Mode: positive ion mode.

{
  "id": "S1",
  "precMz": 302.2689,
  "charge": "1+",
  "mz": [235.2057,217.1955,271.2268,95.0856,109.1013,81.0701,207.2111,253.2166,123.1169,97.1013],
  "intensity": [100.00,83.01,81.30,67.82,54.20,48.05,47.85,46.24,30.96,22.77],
  "label": ["C16H27O+","C16H25+","C16H31O3+","C7H11+","C8H13+","C6H9+","C15H27+","C16H29O2+","C9H15+","C7H13+"]
}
Ion formula C17H36NO3+; adduct and structure open. Retention 10.9 min.

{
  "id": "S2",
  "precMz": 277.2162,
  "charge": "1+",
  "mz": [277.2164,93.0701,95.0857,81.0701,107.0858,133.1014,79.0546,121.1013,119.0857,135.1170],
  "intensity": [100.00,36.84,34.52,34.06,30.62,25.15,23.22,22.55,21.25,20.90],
  "label": ["C18H29O2+ precursor","C7H9+","C7H11+","C6H9+","C8H11+","C10H13+","C6H7+","","C9H11+","C10H15+"]
}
Ion formula C18H29O2+; adduct and structure open. Possibly formed in the source. Retention 10.9 min.

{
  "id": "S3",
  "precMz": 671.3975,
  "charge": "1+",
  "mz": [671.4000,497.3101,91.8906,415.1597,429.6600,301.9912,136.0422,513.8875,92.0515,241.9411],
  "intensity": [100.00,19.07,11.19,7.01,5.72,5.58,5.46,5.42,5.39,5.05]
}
Unknown. Retention 10.9 min.

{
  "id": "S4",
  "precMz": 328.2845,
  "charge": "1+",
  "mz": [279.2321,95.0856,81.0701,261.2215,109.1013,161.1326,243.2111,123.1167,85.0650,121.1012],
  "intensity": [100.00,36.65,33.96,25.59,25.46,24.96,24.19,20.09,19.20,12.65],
  "label": ["C18H31O2+","C7H11+","C6H9+","C18H29O+","C8H13+","C12H17+","C18H27+","C9H15+","C5H9O+",""]
}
Ion formula C19H38NO3+; adduct and structure open. Retention 10.9 min.

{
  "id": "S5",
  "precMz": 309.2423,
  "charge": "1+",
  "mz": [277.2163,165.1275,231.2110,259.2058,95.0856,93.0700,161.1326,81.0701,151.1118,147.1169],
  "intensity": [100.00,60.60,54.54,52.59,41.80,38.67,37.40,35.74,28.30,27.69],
  "label": ["C18H29O2+","C11H17O+","C17H27+","C18H27O+","C7H11+","C7H9+","C12H17+","C6H9+","C10H15O+","C11H15+"]
}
Ion formula C19H33O3+; adduct and structure open. Retention 10.9 min.

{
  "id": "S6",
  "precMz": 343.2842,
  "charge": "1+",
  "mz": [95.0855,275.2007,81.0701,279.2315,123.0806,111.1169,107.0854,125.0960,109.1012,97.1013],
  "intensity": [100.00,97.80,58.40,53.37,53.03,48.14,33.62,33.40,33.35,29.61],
  "label": ["C7H11+","","C6H9+","C18H31O2+","C8H11O+","C8H15+","C8H11+","C8H13O+","C8H13+","C7H13+"]
}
Likely formula C20H38O4 ([M+H]+, ion C20H39O4+). Retention 10.9 min.

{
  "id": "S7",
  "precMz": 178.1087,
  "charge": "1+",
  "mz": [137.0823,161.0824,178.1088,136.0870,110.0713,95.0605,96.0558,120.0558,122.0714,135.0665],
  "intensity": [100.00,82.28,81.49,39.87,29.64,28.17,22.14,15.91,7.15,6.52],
  "label": ["C6H9N4+","C8H9N4+","C8H12N5+ precursor","C7H10N3+","C5H8N3+","C5H7N2+","C4H6N3+","C6H6N3+","C6H8N3+","C6H7N4+"]
}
Ion formula C8H12N5+; adduct and structure open. Retention 11.0 min.

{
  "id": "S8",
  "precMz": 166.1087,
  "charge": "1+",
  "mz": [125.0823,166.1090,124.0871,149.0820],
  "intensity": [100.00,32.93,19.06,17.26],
  "label": ["C5H9N4+","C7H12N5+ precursor","C6H10N3+","C7H9N4+"]
}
Ion formula C7H12N5+; adduct and structure open. Retention 11.0 min.

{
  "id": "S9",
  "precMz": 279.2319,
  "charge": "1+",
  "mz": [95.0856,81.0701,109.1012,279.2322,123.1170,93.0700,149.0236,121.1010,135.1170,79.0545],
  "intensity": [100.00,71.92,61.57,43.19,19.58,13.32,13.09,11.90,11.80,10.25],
  "label": ["C7H11+","C6H9+","C8H13+","C18H31O2+ precursor","C9H15+","C7H9+","","","C10H15+","C6H7+"]
}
Ion formula C18H31O2+; adduct and structure open. Possibly an in-source product of S4. Retention 11.0 min.

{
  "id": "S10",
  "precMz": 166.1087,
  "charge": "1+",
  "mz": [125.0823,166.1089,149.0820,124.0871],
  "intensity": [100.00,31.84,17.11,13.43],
  "label": ["C5H9N4+","C7H12N5+ precursor","C7H9N4+","C6H10N3+"]
}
Ion formula C7H12N5+; adduct and structure open. Retention 11.1 min.

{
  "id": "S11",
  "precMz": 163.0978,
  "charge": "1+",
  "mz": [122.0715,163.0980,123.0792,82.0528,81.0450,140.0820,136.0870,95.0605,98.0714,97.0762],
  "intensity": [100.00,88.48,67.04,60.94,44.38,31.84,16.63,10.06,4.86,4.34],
  "label": ["C6H8N3+","C8H11N4+ precursor","C6H9N3+•","","C4H5N2+","","C7H10N3+","C5H7N2+","C4H8N3+","C5H9N2+"]
}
Ion formula C8H11N4+; adduct and structure open. Retention 11.1 min.

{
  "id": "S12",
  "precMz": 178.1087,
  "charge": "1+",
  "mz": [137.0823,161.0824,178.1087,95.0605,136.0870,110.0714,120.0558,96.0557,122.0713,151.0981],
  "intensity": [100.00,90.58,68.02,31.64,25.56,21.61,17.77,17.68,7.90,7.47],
  "label": ["C6H9N4+","C8H9N4+","C8H12N5+ precursor","C5H7N2+","C7H10N3+","C5H8N3+","C6H6N3+","C4H6N3+","C6H8N3+","C7H11N4+"]
}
Ion formula C8H12N5+; adduct and structure open. Retention 11.1 min.

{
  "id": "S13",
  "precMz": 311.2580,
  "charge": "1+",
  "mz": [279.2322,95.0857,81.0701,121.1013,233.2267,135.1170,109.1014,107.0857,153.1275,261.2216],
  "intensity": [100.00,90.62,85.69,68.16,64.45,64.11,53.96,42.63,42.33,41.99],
  "label": ["C18H31O2+","C7H11+","C6H9+","","C17H29+","C10H15+","C8H13+","C8H11+","C10H17O+","C18H29O+"]
}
Ion formula C19H35O3+; adduct and structure open. Retention 11.1 min.

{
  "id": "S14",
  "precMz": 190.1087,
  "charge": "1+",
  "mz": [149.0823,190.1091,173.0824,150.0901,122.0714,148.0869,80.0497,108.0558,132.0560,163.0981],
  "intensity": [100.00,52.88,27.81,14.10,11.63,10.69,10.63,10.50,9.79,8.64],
  "label": ["C7H9N4+","C9H12N5+ precursor","C9H9N4+","C7H10N4+•","C6H8N3+","C8H10N3+","C5H6N+","C5H6N3+","C7H6N3+","C8H11N4+"]
}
Ion formula C9H12N5+; adduct and structure open. Retention 11.1 min.

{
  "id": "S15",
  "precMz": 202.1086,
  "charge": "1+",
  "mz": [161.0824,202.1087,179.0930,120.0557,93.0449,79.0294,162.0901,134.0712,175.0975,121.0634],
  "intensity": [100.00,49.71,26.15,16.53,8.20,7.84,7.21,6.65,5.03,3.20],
  "label": ["C8H9N4+","C10H12N5+ precursor","","C6H6N3+","C5H5N2+","C4H3N2+","","C7H8N3+","C9H11N4+",""]
}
Ion formula C10H12N5+; adduct and structure open. Retention 11.1 min.

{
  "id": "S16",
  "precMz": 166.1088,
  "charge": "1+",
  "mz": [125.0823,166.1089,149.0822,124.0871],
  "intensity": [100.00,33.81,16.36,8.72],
  "label": ["C5H9N4+","C7H12N5+ precursor","C7H9N4+","C6H10N3+"]
}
Ion formula C7H12N5+; adduct and structure open. Retention 11.2 min.

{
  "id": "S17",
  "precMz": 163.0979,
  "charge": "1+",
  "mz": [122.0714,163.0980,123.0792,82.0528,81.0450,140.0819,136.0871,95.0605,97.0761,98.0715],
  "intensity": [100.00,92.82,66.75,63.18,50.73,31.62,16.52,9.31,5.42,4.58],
  "label": ["C6H8N3+","C8H11N4+ precursor","C6H9N3+•","","C4H5N2+","","C7H10N3+","C5H7N2+","C5H9N2+","C4H8N3+"]
}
Ion formula C8H11N4+; adduct and structure open. Retention 11.2 min.

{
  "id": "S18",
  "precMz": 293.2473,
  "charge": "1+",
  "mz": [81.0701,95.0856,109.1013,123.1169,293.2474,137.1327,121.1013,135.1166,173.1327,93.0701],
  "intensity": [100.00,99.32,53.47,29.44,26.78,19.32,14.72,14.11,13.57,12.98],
  "label": ["C6H9+","C7H11+","C8H13+","C9H15+","C19H33O2+ precursor","C10H17+","","C10H15+","","C7H9+"]
}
Likely formula C19H32O2 ([M+H]+, ion C19H33O2+). Likely class: Fatty Acyls. Retention 11.2 min.

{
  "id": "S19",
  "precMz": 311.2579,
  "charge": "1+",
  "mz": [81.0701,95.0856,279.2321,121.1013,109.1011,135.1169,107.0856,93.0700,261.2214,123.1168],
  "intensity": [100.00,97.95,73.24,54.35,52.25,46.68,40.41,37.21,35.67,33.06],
  "label": ["C6H9+","C7H11+","C18H31O2+","","C8H13+","C10H15+","C8H11+","C7H9+","C18H29O+","C9H15+"]
}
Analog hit: FA 18:2;O | [M+H]+ | delta +14.0157 | +CH2. Likely C19H34O3, observed as [M+H]+. Probably one more CH2 (methylated form or homolog); the site is not known. Treat the relationship as a lead only. Retention 11.2 min.

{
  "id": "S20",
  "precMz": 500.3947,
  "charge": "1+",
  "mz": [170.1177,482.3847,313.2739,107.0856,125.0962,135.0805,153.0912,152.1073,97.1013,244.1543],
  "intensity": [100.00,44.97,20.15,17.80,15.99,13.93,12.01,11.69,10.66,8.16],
  "label": ["C9H16NO2+","C28H52NO5+","C19H37O3+","C8H11+","C8H13O+","C9H11O+","C9H13O2+","C9H14NO+","C7H13+","C12H22NO4+"]
}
Likely formula C28H53NO6 ([M+H]+, ion C28H54NO6+). Retention 11.2 min.

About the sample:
Instrument: Q Exactive
Preparation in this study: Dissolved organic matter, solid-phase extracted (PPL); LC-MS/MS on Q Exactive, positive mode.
This injection: material: dissolved organic matter; method: Q Exactive, positive mode, MS2
Project: DOM Interlab-LCMS Lab1
Tags: DOM, Interlab compariso
Accession: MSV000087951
